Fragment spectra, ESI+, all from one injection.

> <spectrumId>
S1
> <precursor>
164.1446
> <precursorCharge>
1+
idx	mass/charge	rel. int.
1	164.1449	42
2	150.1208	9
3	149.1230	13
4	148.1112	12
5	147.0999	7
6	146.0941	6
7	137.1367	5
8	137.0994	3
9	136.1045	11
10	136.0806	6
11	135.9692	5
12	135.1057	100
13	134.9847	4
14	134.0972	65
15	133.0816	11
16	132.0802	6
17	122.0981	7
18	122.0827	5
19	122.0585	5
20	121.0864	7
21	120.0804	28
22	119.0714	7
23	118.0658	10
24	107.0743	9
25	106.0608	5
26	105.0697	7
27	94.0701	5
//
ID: Ion C11H18N+, likely [M+H]+ of C11H17N; structure open. Likely class: Pyridines and derivatives. Estimated probability 0.96. Eluted at 783 s.

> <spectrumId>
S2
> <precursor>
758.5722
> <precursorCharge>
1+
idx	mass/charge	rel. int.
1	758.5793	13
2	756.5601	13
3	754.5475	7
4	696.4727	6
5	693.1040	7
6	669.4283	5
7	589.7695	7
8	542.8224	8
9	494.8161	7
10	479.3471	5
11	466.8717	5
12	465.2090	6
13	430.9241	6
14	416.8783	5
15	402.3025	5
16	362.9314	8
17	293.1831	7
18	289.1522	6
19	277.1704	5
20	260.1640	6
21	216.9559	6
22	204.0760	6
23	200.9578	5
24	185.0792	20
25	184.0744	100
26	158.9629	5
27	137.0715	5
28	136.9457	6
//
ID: Ion C42H81NO8P+, likely [M+H]+ of C42H80NO8P; structure open. Likely class: Glycerophospholipids. Estimated probability 1.00. Eluted at 562 s.

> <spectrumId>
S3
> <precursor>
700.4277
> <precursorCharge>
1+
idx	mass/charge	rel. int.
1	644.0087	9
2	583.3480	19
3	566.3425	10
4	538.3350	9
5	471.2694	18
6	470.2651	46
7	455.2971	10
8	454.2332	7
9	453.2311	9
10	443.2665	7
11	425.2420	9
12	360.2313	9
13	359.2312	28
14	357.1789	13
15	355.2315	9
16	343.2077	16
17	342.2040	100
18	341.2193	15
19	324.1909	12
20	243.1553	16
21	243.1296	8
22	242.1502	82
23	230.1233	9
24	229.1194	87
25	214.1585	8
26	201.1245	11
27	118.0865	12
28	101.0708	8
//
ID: Ion formula C32H58N7O10+; adduct and structure open. Likely class: Carboxylic acids and derivatives. Estimated probability 0.96. Eluted at 247 s.

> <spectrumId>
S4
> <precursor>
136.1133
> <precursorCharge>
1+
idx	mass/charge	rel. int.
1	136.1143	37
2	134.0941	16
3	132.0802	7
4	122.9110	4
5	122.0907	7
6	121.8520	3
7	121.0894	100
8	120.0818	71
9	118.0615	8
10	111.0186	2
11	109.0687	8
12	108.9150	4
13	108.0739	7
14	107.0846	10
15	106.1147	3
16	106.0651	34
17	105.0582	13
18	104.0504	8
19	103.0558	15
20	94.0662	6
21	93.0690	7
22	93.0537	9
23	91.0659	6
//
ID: Ion formula C9H14N+; adduct and structure open. Likely class: Pyridines and derivatives. Estimated probability 1.00. Eluted at 585 s.

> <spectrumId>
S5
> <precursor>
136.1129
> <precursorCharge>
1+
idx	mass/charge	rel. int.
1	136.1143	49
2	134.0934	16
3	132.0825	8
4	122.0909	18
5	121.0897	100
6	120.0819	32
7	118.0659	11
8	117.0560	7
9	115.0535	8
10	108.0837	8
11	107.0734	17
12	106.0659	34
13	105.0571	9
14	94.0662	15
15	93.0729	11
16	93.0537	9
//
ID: Ion formula C9H14N+; adduct and structure open. Likely class: Pyridines and derivatives. Estimated probability 1.00. Eluted at 549 s.

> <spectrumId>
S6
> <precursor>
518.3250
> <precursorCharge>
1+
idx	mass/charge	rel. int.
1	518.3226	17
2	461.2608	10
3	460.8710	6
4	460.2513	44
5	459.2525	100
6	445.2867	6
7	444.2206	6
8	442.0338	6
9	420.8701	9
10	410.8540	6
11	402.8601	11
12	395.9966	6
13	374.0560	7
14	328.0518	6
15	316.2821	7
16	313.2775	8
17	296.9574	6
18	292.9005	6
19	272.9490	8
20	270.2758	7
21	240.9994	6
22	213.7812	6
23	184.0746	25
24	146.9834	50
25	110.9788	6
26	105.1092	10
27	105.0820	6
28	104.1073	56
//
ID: [M+Na]+ of LPC 16:0, C24H50NO7P. Estimated probability 0.91. Eluted at 378 s.

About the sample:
Sample origin: Homo sapiens
Instrument: maXis
Clinical group: cystic fibrosis
Material: sputum
Extract: ethyl acetate then methanol
Method: Bruker maXis qTOF, positive mode, LC-MS/MS
Project: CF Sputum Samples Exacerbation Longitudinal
Keywords: cystic fibrosis, sputum
Repository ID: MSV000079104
